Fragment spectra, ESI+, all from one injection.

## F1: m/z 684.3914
684.3893:3% "C31H54N7O10+ (precursor)"
552.3396:3%
472.2395:45% "C20H34N5O8+"
455.2129:2%
439.2540:2%
340.1854:8% "C16H26N3O5+"
279.1333:6% "C14H19N2O4+"
246.1441:4% "C10H20N3O4+"
229.1178:2%
227.1022:27% "C10H15N2O4+"
215.1385:5% "C10H19N2O3+"
199.1075:23% "C9H15N2O3+"
185.1645:4%
136.0757:4% "C8H10NO+"
133.0607:13% "C4H9N2O3+"
129.1020:4%
120.0809:3%
110.0714:3%
102.0548:4% "C4H8NO2+"
87.0552:4%
86.0963:36% "C5H12N+"
84.0807:7% "C5H10N+"
84.0443:5% "C4H6NO+"
72.0807:10% "C4H10N+"
70.0651:100% "C4H8N+"
ID: C31H54N7O10+; most likely C31H53N7O10 as [M+H]+. No structure assigned. Estimated probability 0.96. Retention 241 s.

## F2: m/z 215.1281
215.1274:98% "C11H19O4+ (precursor)"
197.1158:5%
179.1068:10%
161.0960:22%
151.1117:53% "C10H15O+"
143.0856:7%
133.1011:100% "C10H13+"
123.1165:7% "C9H15+"
119.0856:8%
117.0700:5%
109.1011:38% "C8H13+"
107.0855:19% "C8H11+"
105.0699:28% "C8H9+"
95.0856:6%
95.0492:6% "C6H7O+"
93.0698:10% "C7H9+"
91.0542:35% "C7H7+"
86.0964:4%
85.0646:4% "C5H9O+"
83.0853:5%
83.0491:5% "C5H7O+"
81.0698:17% "C6H9+"
79.0541:7% "C6H7+"
70.0651:5%
69.0698:6%
67.0543:27%
55.0544:4%
55.0180:6%
ID: Tentative: 2-Undecenedioic acid (C11H18O4, [M+H]+), C(=O)(O)C=CCCCCCCCC(=O)O, or a close isomer. Shorthand FA 11:2;O2. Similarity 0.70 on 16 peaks. Retention 251 s.

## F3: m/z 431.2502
300.1543:7% "C13H22N3O5+"
245.1854:13% "C12H25N2O3+"
243.1325:3%
231.1702:4% "C11H23N2O3+"
215.1385:4%
201.1231:4%
197.1280:2%
187.0712:10% "C7H11N2O4+"
173.1283:4% "C8H17N2O2+"
159.0762:7% "C6H11N2O3+"
157.1333:2%
143.1175:3%
141.0656:8% "C6H9N2O2+"
132.1017:5% "C6H14NO2+"
124.0392:2%
102.0548:8% "C4H8NO2+"
101.0707:2%
86.0963:100% "C5H12N+"
84.0807:2%
84.0442:8% "C4H6NO+"
74.0599:2%
72.0807:16% "C4H10N+"
70.0650:10% "C4H8N+"
69.0699:3%
ID: C19H35N4O7+; most likely C19H34N4O7 as [M+H]+. No structure assigned. Estimated probability 0.94. Retention 243 s.

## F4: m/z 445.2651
314.1699:10% "C14H24N3O5+"
286.1744:2%
245.1854:19% "C12H25N2O3+"
243.1330:4%
231.1712:2%
215.1386:4%
215.1032:2%
201.0867:22% "C8H13N2O4+"
187.1078:2%
173.0918:15% "C7H13N2O3+"
155.0814:5% "C7H11N2O2+"
132.1016:4% "C6H14NO2+"
129.1021:3%
120.0806:3%
102.0548:20% "C4H8NO2+"
86.0963:100% "C5H12N+"
84.0806:4%
84.0443:8% "C4H6NO+"
72.0807:27% "C4H10N+"
70.0651:9% "C4H8N+"
69.0698:6% "C5H9+"
ID: C20H37N4O7+; most likely C20H36N4O7 as [M+H]+. No structure assigned. Class: Polypeptides. Estimated probability 0.99. Retention 241 s.

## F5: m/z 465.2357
300.1556:7% "C13H22N3O5+"
295.1288:3%
279.1697:17% "C15H23N2O3+"
277.1177:7% "C14H17N2O4+"
235.1077:3%
201.1233:6% "C9H17N2O3+"
187.0717:6% "C7H11N2O4+"
173.1282:3%
171.1127:7% "C8H15N2O2+"
166.0863:9% "C9H12NO2+"
159.0764:4% "C6H11N2O3+"
157.1334:3%
143.1179:13% "C7H15N2O+"
141.0657:7% "C6H9N2O2+"
136.0756:7% "C8H10NO+"
132.1019:3%
129.1020:3%
120.0807:85% "C8H10N+"
110.0712:4%
107.0490:2%
102.0549:8% "C4H8NO2+"
86.0963:100% "C5H12N+"
84.0808:6% "C5H10N+"
84.0444:10% "C4H6NO+"
72.0807:16% "C4H10N+"
70.0651:20% "C4H8N+"
69.0698:3%
56.0497:2%
ID: C22H33N4O7+; most likely C22H32N4O7 as [M+H]+. No structure assigned. Estimated probability 0.98. Retention 254 s.

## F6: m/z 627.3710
627.3690:10% "C29H51N6O9+ (precursor)"
399.2226:16% "C18H31N4O6+"
371.2282:6%
270.1801:4% "C13H24N3O3+"
229.1543:64% "C11H21N2O3+"
227.1023:2%
213.1594:12% "C11H21N2O2+"
185.1646:21% "C10H21N2O+"
183.1490:3%
181.0970:2%
171.1127:3%
132.1017:3%
129.1022:8% "C6H13N2O+"
120.0805:6% "C8H10N+"
116.0704:2%
110.0713:4% "C5H8N3+"
102.0547:6% "C4H8NO2+"
86.0963:64% "C5H12N+"
84.0807:13% "C5H10N+"
84.0442:6% "C4H6NO+"
72.0807:39% "C4H10N+"
70.0651:100% "C4H8N+"
69.0699:3%
55.0544:3%
ID: C29H51N6O9+; most likely C29H50N6O9 as [M+H]+. No structure assigned. Estimated probability 0.98. Retention 243 s.

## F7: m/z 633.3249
405.1760:18% "C19H25N4O6+"
387.1649:15%
357.2126:4%
340.1850:4%
339.2006:6% "C15H31O8+"
277.1170:5%
276.1339:5% "C14H18N3O3+"
259.1072:15% "C14H15N2O3+"
249.1228:13% "C13H17N2O3+"
231.1123:25% "C13H15N2O2+"
229.1542:64% "C11H21N2O3+"
209.0918:5% "C10H13N2O3+"
204.1015:3%
186.0910:13% "C12H12NO+"
181.0970:8% "C9H13N2O2+"
132.1017:8% "C6H14NO2+"
129.0656:4% "C5H9N2O2+"
120.0806:65% "C8H10N+"
110.0712:4% "C5H8N3+"
102.0548:10% "C4H8NO2+"
101.0708:73% "C4H9N2O+"
86.0962:21% "C5H12N+"
84.0807:6% "C5H10N+"
84.0443:83% "C4H6NO+"
83.0602:5% "C4H7N2+"
72.0807:6% "C4H10N+"
70.0651:100% "C4H8N+"
56.0496:6% "C3H6N+"
ID: C30H45N6O9+; most likely C30H44N6O9 as [M+H]+. No structure assigned. Estimated probability 0.99. Retention 250 s.

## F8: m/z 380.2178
267.1331:12% "C13H19N2O4+"
249.1238:3%
243.1335:3%
221.1278:5% "C12H17N2O2+"
215.1387:47% "C10H19N2O3+"
215.1028:3%
187.1438:85% "C9H19N2O2+"
187.1090:4%
166.0861:15% "C9H12NO2+"
143.1178:6% "C7H15N2O+"
142.1225:15% "C8H16NO+"
132.1017:2%
124.1119:2%
120.0807:29% "C8H10N+"
120.0443:34% "C7H6NO+"
110.0712:4% "C5H8N3+"
101.0708:17% "C4H9N2O+"
92.0494:2%
86.0963:100% "C5H12N+"
84.0805:3%
84.0444:5% "C4H6NO+"
74.0599:40% "C3H8NO+"
72.0807:10% "C4H10N+"
70.0651:4% "C4H8N+"
69.0698:11% "C5H9+"
58.0653:5% "C3H8N+"
56.0496:10% "C3H6N+"
55.0544:2%
ID: C19H30N3O5+; most likely C19H29N3O5 as [M+H]+. No structure assigned. Estimated probability 0.95. Retention 246 s.
Ranked candidates for C19H29N3O5 [M+H]+: Thr-Ile-Phe, CCC(C)C(NC(=O)C(N)C(C)O)C(=O)NC(Cc1ccccc1)C(=O)O, p=44%; Thr-Leu-Phe, CC(C)CC(NC(=O)C(N)C(C)O)C(=O)NC(Cc1ccccc1)C(=O)O, p=7%; something else, p=49%

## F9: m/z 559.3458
559.3467:11% "C25H47N6O8+ (precursor)"
428.2513:7%
410.2398:6% "C19H32N5O5+"
400.2545:7% "C18H34N5O5+"
315.1654:10% "C13H23N4O5+"
297.1558:8% "C13H21N4O4+"
269.1605:4%
245.1853:3%
229.1545:4% "C11H21N2O3+"
228.1342:5% "C10H18N3O3+"
202.0827:3%
201.1228:3%
173.1285:7% "C8H17N2O2+"
171.1125:8% "C8H15N2O2+"
155.1177:4% "C8H15N2O+"
154.1591:3%
145.0610:2%
143.1178:3%
129.1021:6% "C6H13N2O+"
120.0808:5% "C8H10N+"
101.0710:3%
86.0963:100% "C5H12N+"
84.0808:8% "C5H10N+"
84.0443:5% "C4H6NO+"
72.0807:12% "C4H10N+"
70.0651:21% "C4H8N+"
69.0699:6% "C5H9+"
60.0446:4% "C2H6NO+"
ID: C25H47N6O8+; most likely C25H46N6O8 as [M+H]+. No structure assigned. Estimated probability 0.91. Retention 256 s.

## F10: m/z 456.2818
456.2813:24% "C21H38N5O6+ (precursor)"
325.1859:12% "C15H25N4O4+"
297.1921:11% "C14H25N4O3+"
297.1559:3%
229.1544:29% "C11H21N2O3+"
228.1342:6% "C10H18N3O3+"
212.1029:20% "C9H14N3O3+"
200.1392:8% "C9H18N3O2+"
184.1080:3%
183.1485:2%
155.1177:3%
155.0814:18% "C7H11N2O2+"
143.1179:4% "C7H15N2O+"
141.1024:3%
129.1023:5% "C6H13N2O+"
127.0865:7% "C6H11N2O+"
116.0705:2%
86.0964:38% "C5H12N+"
84.0806:2%
72.0807:9% "C4H10N+"
70.0651:100% "C4H8N+"
69.0699:2%
ID: C21H38N5O6+; most likely C21H37N5O6 as [M+H]+. No structure assigned. Class: Polypeptides. Estimated probability 0.98. Retention 248 s.

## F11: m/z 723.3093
542.2344:27% "C25H32N7O7+"
471.1977:13%
358.1507:9% "C17H20N5O4+"
357.1544:13%
329.1592:9%
301.1283:5%
244.1076:13% "C13H14N3O2+"
216.1131:15% "C12H14N3O+"
187.0866:14% "C11H11N2O+"
186.0872:10% "C7H12N3O3+"
170.0597:9% "C11H8NO+"
169.0757:5% "C11H9N2+"
159.0916:100% "C10H11N2+"
158.0927:6% "C6H12N3O2+"
136.0757:7% "C8H10NO+"
132.0807:28% "C9H10N+"
130.0651:14% "C9H8N+"
129.1021:12% "C6H13N2O+"
120.0807:11% "C8H10N+"
114.0550:10% "C5H8NO2+"
110.0713:6% "C5H8N3+"
87.0552:6% "C3H7N2O+"
86.0963:29% "C5H12N+"
85.0395:7% "C3H5N2O+"
84.0807:20% "C5H10N+"
84.0442:5% "C4H6NO+"
72.0807:16% "C4H10N+"
70.0651:32% "C4H8N+"
ID: C34H43N8O10+; most likely C34H42N8O10 as [M+H]+. No structure assigned. Estimated probability 0.94. Retention 254 s.
Ranked candidates for C34H42N8O10 [M+H]+: CC(=O)NC(C)C(=O)NCC(=O)NC(Cc1c[nH]c2ccccc12)C(=O)NC(CC(N)=O)C(=O)NC(C)C(=O)NC(Cc1ccc(O)cc1)C(=O)O (in silico), p=15%; something else, p=85%

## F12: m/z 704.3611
476.2126:12% "C22H30N5O7+"
448.2170:2%
365.1807:6%
348.1547:9% "C17H22N3O5+"
276.1339:29% "C14H18N3O3+"
231.1118:3%
229.1544:27% "C11H21N2O3+"
209.0923:3%
201.0868:21% "C8H13N2O4+"
181.0970:3%
173.0919:19% "C7H13N2O3+"
165.1023:11% "C9H13N2O+"
159.0919:3%
155.0812:6% "C7H11N2O2+"
136.0761:3%
132.1021:5% "C6H14NO2+"
129.1022:4% "C6H13N2O+"
120.0807:100% "C8H10N+"
103.0542:3%
102.0549:22% "C4H8NO2+"
101.0709:12% "C4H9N2O+"
86.0964:23% "C5H12N+"
84.0808:9% "C5H10N+"
84.0443:27% "C4H6NO+"
83.0602:3%
72.0807:9% "C4H10N+"
70.0651:70% "C4H8N+"
56.0497:3%
ID: C33H50N7O10+; most likely C33H49N7O10 as [M+H]+. No structure assigned. Estimated probability 0.95. Retention 255 s.

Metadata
Organism: Mus musculus
Instrument: Q Exactive
Study: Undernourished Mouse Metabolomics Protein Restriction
